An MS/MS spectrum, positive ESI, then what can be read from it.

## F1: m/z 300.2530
> 57.0710/2
> 60.0456/1
> 69.0709/3
> 71.0866/3
> 73.0657/1
> 81.0709/3
> 83.0499/2
> 83.0863/1
> 87.0450/1
> 89.0606/8
> 95.0865/2
> 97.1020/1
> 101.0604/1
> 105.0706/5 C8H9+ (loss of C9H25NO3)
> 109.1017/2
> 120.0815/1
> 133.0865/5
> 135.1174/2
> 142.1595/100 C9H20N+ (loss of C8H14O3)
> 143.1631/10
> 177.1128/2
> 184.1702/52 C11H22NO+ (loss of C6H12O2)
> 185.1731/6
> 188.1652/5 C10H22NO2+ (loss of C7H12O)
> 212.1649/1
> 258.2422/3
> 261.1241/2
> 283.1758/1
Ion C17H34NO3+, likely [M+H]+ of C17H33NO3; structure open. Confidence 0.99. Observed at 910 s.

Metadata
Organism: Fusarium fujikuroi
MS platform: Q Exactive
Study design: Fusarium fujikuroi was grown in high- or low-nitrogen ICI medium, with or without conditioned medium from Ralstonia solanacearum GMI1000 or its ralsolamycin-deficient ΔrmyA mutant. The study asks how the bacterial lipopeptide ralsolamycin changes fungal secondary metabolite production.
Treatment: unconditioned medium control
Material: culture extract
Medium: high-nitrogen ICI medium (60 mM NH4NO3)
Title: Fusarium
